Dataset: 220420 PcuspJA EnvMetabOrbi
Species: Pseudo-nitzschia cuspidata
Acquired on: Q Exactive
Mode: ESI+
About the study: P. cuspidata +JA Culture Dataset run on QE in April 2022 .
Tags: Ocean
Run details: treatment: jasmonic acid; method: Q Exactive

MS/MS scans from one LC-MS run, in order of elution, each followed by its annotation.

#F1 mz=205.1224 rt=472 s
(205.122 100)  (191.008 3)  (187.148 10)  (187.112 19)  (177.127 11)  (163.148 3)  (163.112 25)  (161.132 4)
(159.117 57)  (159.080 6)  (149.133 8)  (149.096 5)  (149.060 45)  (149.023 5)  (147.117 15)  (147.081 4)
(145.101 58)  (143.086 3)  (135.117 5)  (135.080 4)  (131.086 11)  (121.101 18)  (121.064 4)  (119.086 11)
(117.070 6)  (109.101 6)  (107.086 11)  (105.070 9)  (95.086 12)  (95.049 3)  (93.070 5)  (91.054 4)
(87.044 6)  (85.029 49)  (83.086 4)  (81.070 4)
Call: Ion formula C13H17O2+; adduct and structure open.
Peaks: 205.122 = C13H17O2+ (precursor) | 187.112 = C13H15O+ loss of H2O | 177.127 = C12H17O+ loss of CO | 163.112 = C11H15O+ loss of C2H2O | 161.132 = C12H17+ loss of CO2 | 159.080 = C11H11O+ loss of C2H6O | 149.133 = C11H17+ loss of C2O2 | 149.096 = C10H13O+ loss of C3H4O | 149.060 = C9H9O2+ loss of C4H8 | 147.117 = C11H15+ loss of C2H2O2 | 147.081 = C10H11O+ loss of C3H6O | 145.101 = C11H13+ loss of C2H4O2 | 143.086 = C11H11+ loss of C2H6O2 | 135.117 = C10H15+ loss of C3H2O2 | 135.080 = C9H11O+ loss of C4H6O | 131.086 = C10H11+ loss of C3H6O2 | 121.064 = C8H9O+ loss of C5H8O | 119.086 = C9H11+ loss of C4H6O2 | 117.070 = C9H9+ loss of C4H8O2 | 109.101 = C8H13+ loss of C5H4O2 | 107.086 = C8H11+ loss of C5H6O2 | 105.070 = C8H9+ | 95.086 = C7H11+ | 95.049 = C6H7O+ | 93.070 = C7H9+ | 91.054 = C7H7+ | 87.044 = C4H7O2+ | 85.029 = C4H5O2+ | 83.086 = C6H11+ | 81.070 = C6H9+

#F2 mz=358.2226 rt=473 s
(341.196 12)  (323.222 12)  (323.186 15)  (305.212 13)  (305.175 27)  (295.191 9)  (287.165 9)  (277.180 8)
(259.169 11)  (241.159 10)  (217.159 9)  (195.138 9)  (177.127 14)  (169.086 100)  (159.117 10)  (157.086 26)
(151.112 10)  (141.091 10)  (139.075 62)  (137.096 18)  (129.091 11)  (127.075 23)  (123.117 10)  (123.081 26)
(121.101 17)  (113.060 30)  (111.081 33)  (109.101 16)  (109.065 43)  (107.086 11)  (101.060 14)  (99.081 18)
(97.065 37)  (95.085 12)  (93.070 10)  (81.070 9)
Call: Ion formula C18H32NO6+; adduct and structure open.
Peaks: 341.196 = C18H29O6+ loss of NH3 | 323.186 = C18H27O5+ loss of H2O + NH3 | 305.175 = C18H25O4+ loss of 2 H2O + NH3 | 295.191 = C17H27O4+ loss of CH5NO2 | 287.165 = C18H23O3+ loss of H9NO3 | 277.180 = C17H25O3+ loss of CH7NO3 | 259.169 = C17H23O2+ loss of CH9NO4 | 241.159 = C17H21O+ | 217.159 = C15H21O+ | 195.138 = C12H19O2+ | 177.127 = C12H17O+ | 169.086 = C9H13O3+ | 157.086 = C8H13O3+ | 151.112 = C10H15O+ | 141.091 = C8H13O2+ | 139.075 = C8H11O2+ | 129.091 = C7H13O2+ | 127.075 = C7H11O2+ | 123.117 = C9H15+ | 113.060 = C6H9O2+ | 111.081 = C7H11O+ | 109.101 = C8H13+ | 109.065 = C7H9O+ | 107.086 = C8H11+ | 101.060 = C5H9O2+ | 99.081 = C6H11O+ | 97.065 = C6H9O+ | 95.085 = C7H11+ | 93.070 = C7H9+ | 81.070 = C6H9+

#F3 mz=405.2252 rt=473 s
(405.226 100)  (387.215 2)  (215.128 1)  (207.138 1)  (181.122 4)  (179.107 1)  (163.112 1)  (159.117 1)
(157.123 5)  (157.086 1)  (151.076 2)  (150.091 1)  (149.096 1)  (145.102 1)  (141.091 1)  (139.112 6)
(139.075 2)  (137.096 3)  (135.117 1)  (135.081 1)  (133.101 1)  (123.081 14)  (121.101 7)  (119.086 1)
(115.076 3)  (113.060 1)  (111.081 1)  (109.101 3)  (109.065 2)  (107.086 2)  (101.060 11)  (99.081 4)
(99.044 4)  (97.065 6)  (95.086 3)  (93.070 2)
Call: Ion C21H34NaO6+, likely [M+Na]+ of C21H34O6; structure open.
Peaks: 405.226 = C21H34NaO6+ (precursor) | 387.215 = C21H32NaO5+ loss of H2O | 215.128 = C11H19O4+ | 207.138 = C13H19O2+ | 181.122 = C11H17O2+ | 179.107 = C11H15O2+ | 163.112 = C11H15O+ | 157.123 = C9H17O2+ | 157.086 = C8H13O3+ | 151.076 = C9H11O2+ | 149.096 = C10H13O+ | 145.102 = C11H13+ | 141.091 = C8H13O2+ | 139.112 = C9H15O+ | 139.075 = C8H11O2+ | 135.117 = C10H15+ | 135.081 = C9H11O+ | 119.086 = C9H11+ | 115.076 = C6H11O2+ | 113.060 = C6H9O2+ | 111.081 = C7H11O+ | 109.101 = C8H13+ | 109.065 = C7H9O+ | 107.086 = C8H11+ | 101.060 = C5H9O2+ | 99.081 = C6H11O+ | 99.044 = C5H7O2+ | 97.065 = C6H9O+ | 95.086 = C7H11+ | 93.070 = C7H9+

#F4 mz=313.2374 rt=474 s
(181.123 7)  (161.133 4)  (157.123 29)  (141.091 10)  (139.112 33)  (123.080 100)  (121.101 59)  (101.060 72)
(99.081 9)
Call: Tentative composition C18H33O4+.
Peaks: 181.123 = C11H17O2+ | 161.133 = C12H17+ | 157.123 = C9H17O2+ | 141.091 = C8H13O2+ | 139.112 = C9H15O+ | 101.060 = C5H9O2+ | 99.081 = C6H11O+

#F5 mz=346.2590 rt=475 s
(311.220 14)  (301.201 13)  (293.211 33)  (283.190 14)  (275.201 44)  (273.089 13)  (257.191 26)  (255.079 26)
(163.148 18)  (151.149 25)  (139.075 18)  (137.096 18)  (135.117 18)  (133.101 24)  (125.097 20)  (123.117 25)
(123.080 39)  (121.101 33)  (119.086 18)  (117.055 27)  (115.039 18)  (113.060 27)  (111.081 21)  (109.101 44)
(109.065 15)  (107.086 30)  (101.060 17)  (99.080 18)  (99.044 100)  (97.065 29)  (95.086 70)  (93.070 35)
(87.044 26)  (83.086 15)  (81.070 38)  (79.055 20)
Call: Ion C18H36NO5+, likely [M+NH4]+ of C18H32O5; structure open.
Peaks: 301.201 = C16H29O5+ loss of C2H7N | 293.211 = C18H29O3+ loss of 2 H2O + NH3 | 275.201 = C18H27O2+ loss of H9NO3 | 257.191 = C18H25O+ loss of H11NO4 | 163.148 = C12H19+ | 151.149 = C11H19+ | 139.075 = C8H11O2+ | 135.117 = C10H15+ | 125.097 = C8H13O+ | 123.117 = C9H15+ | 119.086 = C9H11+ | 117.055 = C5H9O3+ | 115.039 = C5H7O3+ | 113.060 = C6H9O2+ | 111.081 = C7H11O+ | 109.101 = C8H13+ | 109.065 = C7H9O+ | 107.086 = C8H11+ | 101.060 = C5H9O2+ | 99.080 = C6H11O+ | 99.044 = C5H7O2+ | 97.065 = C6H9O+ | 95.086 = C7H11+ | 93.070 = C7H9+ | 87.044 = C4H7O2+ | 83.086 = C6H11+ | 81.070 = C6H9+ | 79.055 = C6H7+

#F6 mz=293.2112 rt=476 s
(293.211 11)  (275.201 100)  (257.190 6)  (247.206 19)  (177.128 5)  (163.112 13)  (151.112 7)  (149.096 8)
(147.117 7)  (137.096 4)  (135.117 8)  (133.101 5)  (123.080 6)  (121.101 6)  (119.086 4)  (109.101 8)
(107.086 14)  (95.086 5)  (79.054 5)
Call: Ion formula C18H29O3+; adduct and structure open. Possibly an in-source product of F5.
Peaks: 293.211 = C18H29O3+ (precursor) | 275.201 = C18H27O2+ loss of H2O | 257.190 = C18H25O+ loss of 2 H2O | 247.206 = C17H27O+ loss of CH2O2 | 177.128 = C12H17O+ | 163.112 = C11H15O+ | 151.112 = C10H15O+ | 149.096 = C10H13O+ | 147.117 = C11H15+ | 135.117 = C10H15+ | 119.086 = C9H11+ | 109.101 = C8H13+ | 107.086 = C8H11+ | 95.086 = C7H11+ | 79.054 = C6H7+

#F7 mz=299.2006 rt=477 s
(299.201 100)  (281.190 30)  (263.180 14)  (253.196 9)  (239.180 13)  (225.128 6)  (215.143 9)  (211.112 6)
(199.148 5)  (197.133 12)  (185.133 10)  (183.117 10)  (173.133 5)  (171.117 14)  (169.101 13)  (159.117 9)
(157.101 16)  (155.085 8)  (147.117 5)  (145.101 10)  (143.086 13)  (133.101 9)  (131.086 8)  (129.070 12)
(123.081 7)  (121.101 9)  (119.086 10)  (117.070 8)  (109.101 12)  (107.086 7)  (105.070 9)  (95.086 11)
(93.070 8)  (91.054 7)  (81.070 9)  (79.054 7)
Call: Ion formula C20H27O2+; adduct and structure open.
Peaks: 299.201 = C20H27O2+ (precursor) | 281.190 = C20H25O+ loss of H2O | 263.180 = C20H23+ loss of 2 H2O | 253.196 = C19H25+ loss of CH2O2 | 239.180 = C18H23+ loss of C2H4O2 | 225.128 = C16H17O+ loss of C4H10O | 215.143 = C15H19O+ loss of C5H8O | 211.112 = C15H15O+ loss of C5H12O | 199.148 = C15H19+ | 197.133 = C15H17+ | 185.133 = C14H17+ | 183.117 = C14H15+ | 173.133 = C13H17+ | 171.117 = C13H15+ | 169.101 = C13H13+ | 157.101 = C12H13+ | 155.085 = C12H11+ | 147.117 = C11H15+ | 145.101 = C11H13+ | 143.086 = C11H11+ | 131.086 = C10H11+ | 129.070 = C10H9+ | 119.086 = C9H11+ | 117.070 = C9H9+ | 109.101 = C8H13+ | 107.086 = C8H11+ | 105.070 = C8H9+ | 95.086 = C7H11+ | 93.070 = C7H9+ | 91.054 = C7H7+ | 81.070 = C6H9+ | 79.054 = C6H7+

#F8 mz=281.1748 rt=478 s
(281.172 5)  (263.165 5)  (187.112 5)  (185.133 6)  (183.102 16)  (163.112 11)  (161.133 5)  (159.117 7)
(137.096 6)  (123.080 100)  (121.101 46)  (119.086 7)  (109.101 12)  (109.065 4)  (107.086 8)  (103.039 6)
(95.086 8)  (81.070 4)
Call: Ion formula C16H25O4+; adduct and structure open.
Peaks: 281.172 = C16H25O4+ (precursor) | 263.165 = C16H23O3+ loss of H2O | 187.112 = C13H15O+ loss of C3H10O3 | 185.133 = C14H17+ loss of C2H8O4 | 183.102 = C10H15O3+ loss of C6H10O | 163.112 = C11H15O+ | 161.133 = C12H17+ | 119.086 = C9H11+ | 109.101 = C8H13+ | 109.065 = C7H9O+ | 107.086 = C8H11+ | 103.039 = C4H7O3+ | 95.086 = C7H11+ | 81.070 = C6H9+
